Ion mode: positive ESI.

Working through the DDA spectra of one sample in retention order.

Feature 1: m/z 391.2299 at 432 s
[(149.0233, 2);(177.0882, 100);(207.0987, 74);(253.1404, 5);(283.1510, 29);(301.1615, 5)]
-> C15H30N6O6, seen as [M+H]+. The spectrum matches Hexa(methoxymethyl)melamine, c1(N(COC)COC)nc(N(COC)COC)nc(N(COC)COC)n1 (MSI level 2). Belongs to Organonitrogen compounds.
Fragment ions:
- 253.1404 C9H21N2O6+

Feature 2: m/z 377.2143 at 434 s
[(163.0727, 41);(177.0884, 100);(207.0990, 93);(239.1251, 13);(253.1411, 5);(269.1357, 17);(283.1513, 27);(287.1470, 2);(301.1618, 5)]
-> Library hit: COCN(CO)c1nc(N(COC)COC)nc(N(COC)COC)n1; C14H28N6O6; [M+H]+.
Fragment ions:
- 239.1251 C8H19N2O6+
- 253.1411 C9H21N2O6+
- 283.1513 C11H19N6O3+
- 287.1470 C10H19N6O4+

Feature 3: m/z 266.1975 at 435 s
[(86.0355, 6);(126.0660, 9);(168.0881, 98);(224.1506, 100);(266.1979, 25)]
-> C13H24N5O+; most likely C13H23N5O as [M+H]+. No structure assigned.
Fragment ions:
- 126.0660 C5H8N3O+
- 168.0881 C6H10N5O+
- 224.1506 C10H18N5O+
- 266.1979 C13H24N5O+ precursor

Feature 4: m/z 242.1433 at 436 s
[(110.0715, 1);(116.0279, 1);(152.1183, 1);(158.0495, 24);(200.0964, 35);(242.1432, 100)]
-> The ion is C10H20N5S+.
Fragment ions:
- 200.0964 C7H14N5S+
- 242.1432 C10H20N5S+ precursor

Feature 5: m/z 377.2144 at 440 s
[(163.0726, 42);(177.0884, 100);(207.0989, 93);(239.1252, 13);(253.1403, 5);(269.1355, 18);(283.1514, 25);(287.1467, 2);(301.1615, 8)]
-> C14H28N6O6, [M+H]+, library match (level 2). SMILES COCN(CO)c1nc(N(COC)COC)nc(N(COC)COC)n1.
Fragment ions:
- 239.1252 C8H19N2O6+
- 253.1403 C9H21N2O6+
- 283.1514 C11H19N6O3+
- 287.1467 C10H19N6O4+

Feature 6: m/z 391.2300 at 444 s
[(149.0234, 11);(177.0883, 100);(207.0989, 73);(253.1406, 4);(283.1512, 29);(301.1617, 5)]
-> [M+H]+ of C15H30N6O6: Hexa(methoxymethyl)melamine, COCN(COC)c1nc(N(COC)COC)nc(N(COC)COC)n1.
Candidates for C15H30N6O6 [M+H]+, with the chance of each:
- Hexa(methoxymethyl)melamine, COCN(COC)c1nc(N(COC)COC)nc(N(COC)COC)n1: 93%
- not listed: 7%
Fragment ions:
- 149.0234 C8H5O3+
- 253.1406 C9H21N2O6+

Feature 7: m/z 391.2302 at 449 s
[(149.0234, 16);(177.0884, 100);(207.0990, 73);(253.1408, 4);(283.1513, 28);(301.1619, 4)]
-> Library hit: Hexa(methoxymethyl)melamine; C15H30N6O6; [M+H]+; n1c(N(COC)COC)nc(N(COC)COC)nc1N(COC)COC. Compound class: Organic nitrogen compounds / Organonitrogen compounds.
Fragment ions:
- 253.1408 C9H21N2O6+

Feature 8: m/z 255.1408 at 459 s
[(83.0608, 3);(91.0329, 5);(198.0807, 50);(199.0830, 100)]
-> No confident match or formula.

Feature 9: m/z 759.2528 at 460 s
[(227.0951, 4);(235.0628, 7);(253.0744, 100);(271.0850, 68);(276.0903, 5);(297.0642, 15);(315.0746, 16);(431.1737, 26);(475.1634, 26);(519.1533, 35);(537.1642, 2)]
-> Unassigned.

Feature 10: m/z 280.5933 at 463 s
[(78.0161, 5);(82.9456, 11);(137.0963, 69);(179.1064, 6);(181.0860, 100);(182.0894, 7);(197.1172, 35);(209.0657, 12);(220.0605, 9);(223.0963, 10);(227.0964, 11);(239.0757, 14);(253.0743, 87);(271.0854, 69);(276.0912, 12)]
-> No annotation.

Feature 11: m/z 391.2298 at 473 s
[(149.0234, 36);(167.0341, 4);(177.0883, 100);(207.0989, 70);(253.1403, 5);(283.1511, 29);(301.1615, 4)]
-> Hexa(methoxymethyl)melamine, C15H30N6O6, [M+H]+, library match (level 2). SMILES COCN(COC)c1nc(N(COC)COC)nc(N(COC)COC)n1.
Fragment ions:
- 253.1403 C9H21N2O6+

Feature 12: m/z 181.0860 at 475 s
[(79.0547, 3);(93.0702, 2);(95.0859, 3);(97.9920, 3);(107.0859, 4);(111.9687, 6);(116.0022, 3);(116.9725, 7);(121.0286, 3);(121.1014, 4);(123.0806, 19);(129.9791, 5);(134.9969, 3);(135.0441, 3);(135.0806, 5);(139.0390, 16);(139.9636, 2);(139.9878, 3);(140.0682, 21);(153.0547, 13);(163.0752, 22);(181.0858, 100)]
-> The ion is C10H13O3+.
Fragment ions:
- 79.0547 C6H7+
- 93.0702 C7H9+
- 95.0859 C7H11+
- 107.0859 C8H11+
- 121.0286 C7H5O2+
- 123.0806 C8H11O+
- 135.0441 C8H7O2+
- 135.0806 C9H11O+
- 139.0390 C7H7O3+
- 153.0547 C8H9O3+
- 163.0752 C10H11O2+
- 181.0858 C10H13O3+ precursor

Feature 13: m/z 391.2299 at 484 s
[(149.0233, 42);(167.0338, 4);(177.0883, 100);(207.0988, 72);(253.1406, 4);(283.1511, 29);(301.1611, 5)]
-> [M+H]+ of Hexa(methoxymethyl)melamine (C15H30N6O6); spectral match. COCN(COC)c1nc(N(COC)COC)nc(N(COC)COC)n1.
Fragment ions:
- 253.1406 C9H21N2O6+

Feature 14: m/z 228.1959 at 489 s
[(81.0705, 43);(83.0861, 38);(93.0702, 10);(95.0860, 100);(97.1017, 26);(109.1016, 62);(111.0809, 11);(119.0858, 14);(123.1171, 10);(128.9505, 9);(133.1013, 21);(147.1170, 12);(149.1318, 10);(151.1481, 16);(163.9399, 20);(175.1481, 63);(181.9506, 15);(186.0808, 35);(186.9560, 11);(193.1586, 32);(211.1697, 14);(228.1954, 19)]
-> The ion is C13H26NO2+. Class: Fatty Acyls.
Fragment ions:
- 81.0705 C6H9+
- 83.0861 C6H11+
- 93.0702 C7H9+
- 95.0860 C7H11+
- 97.1017 C7H13+
- 109.1016 C8H13+
- 111.0809 C7H11O+
- 119.0858 C9H11+
- 123.1171 C9H15+
- 133.1013 C10H13+
- 147.1170 C11H15+
- 151.1481 C11H19+
- 175.1481 C13H19+
- 193.1586 C13H21O+
- 211.1697 C13H23O2+
- 228.1954 C13H26NO2+ precursor

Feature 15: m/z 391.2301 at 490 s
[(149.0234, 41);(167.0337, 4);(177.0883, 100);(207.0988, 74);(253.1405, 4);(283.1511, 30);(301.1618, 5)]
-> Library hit: Hexa(methoxymethyl)melamine; C15H30N6O6; [M+H]+; COCN(COC)c1nc(N(COC)COC)nc(N(COC)COC)n1.
Fragment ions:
- 253.1405 C9H21N2O6+

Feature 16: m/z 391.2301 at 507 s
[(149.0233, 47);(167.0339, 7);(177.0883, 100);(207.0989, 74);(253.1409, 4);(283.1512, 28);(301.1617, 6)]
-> [M+H]+ of Hexa(methoxymethyl)melamine (C15H30N6O6); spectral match. COCN(COC)c1nc(N(COC)COC)nc(N(COC)COC)n1. (Organonitrogen compounds).
Fragment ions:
- 253.1409 C9H21N2O6+

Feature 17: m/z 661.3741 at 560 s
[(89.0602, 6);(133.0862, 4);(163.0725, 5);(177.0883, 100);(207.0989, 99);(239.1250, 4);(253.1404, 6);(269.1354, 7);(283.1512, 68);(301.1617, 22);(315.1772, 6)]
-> No annotation.

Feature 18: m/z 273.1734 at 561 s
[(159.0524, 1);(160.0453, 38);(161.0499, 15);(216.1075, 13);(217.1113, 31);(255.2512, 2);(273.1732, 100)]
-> Unassigned.

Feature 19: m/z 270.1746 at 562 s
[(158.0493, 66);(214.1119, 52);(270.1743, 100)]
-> C12H24N5S+; most likely C12H23N5S as [M+H]+. No structure assigned. Class: Triazines.
Candidates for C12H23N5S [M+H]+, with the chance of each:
- CSc1nc(NC(C)(C)C)nc(NC(C)(C)C)n1: 45%
- not listed: 55%
Fragment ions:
- 214.1119 C8H16N5S+
- 270.1743 C12H24N5S+ precursor

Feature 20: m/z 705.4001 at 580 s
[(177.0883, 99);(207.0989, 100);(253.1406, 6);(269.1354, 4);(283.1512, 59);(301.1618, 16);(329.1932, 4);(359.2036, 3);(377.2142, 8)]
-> No confident match or formula.

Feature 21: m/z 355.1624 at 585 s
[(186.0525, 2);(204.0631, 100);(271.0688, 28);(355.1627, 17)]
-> The ion is C18H24N2NaO4+. Class: Benzene and substituted derivatives.
Fragment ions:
- 204.0631 C9H11NNaO3+
- 355.1627 C18H24N2NaO4+ precursor

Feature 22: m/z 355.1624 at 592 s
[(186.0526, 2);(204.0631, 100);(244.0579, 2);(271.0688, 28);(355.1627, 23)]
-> The ion is C18H24N2NaO4+. Class: Benzene and substituted derivatives.
Fragment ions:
- 204.0631 C9H11NNaO3+
- 355.1627 C18H24N2NaO4+ precursor

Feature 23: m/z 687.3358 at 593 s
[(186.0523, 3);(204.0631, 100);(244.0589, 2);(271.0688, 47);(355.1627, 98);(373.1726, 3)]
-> The ion is C36H48N4NaO8+. Class: Benzene and substituted derivatives.
Fragment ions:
- 271.0688 C9H11N4O6+
- 355.1627 C15H23N4O6+

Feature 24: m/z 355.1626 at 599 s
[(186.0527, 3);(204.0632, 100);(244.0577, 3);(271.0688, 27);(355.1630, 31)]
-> The ion is C18H24N2NaO4+. Class: Benzene and substituted derivatives.
Fragment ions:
- 204.0632 C9H11NNaO3+
- 271.0688 C12H12N2NaO4+
- 355.1630 C18H24N2NaO4+ precursor

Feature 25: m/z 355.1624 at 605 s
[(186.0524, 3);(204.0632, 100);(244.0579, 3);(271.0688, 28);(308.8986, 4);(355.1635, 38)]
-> [M+Na]+ of C18H24N2O4: Isoxaben, CCC(C)(CC)c1cc(NC(=O)c2c(OC)cccc2OC)on1. Class: Benzene and substituted derivatives.
Candidates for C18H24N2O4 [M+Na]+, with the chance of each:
- Isoxaben, CCC(C)(CC)c1cc(NC(=O)c2c(OC)cccc2OC)on1: 93%
- not listed: 7%
Fragment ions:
- 204.0632 C9H11NNaO3+
- 271.0688 C12H12N2NaO4+
- 355.1635 C18H24N2NaO4+ precursor
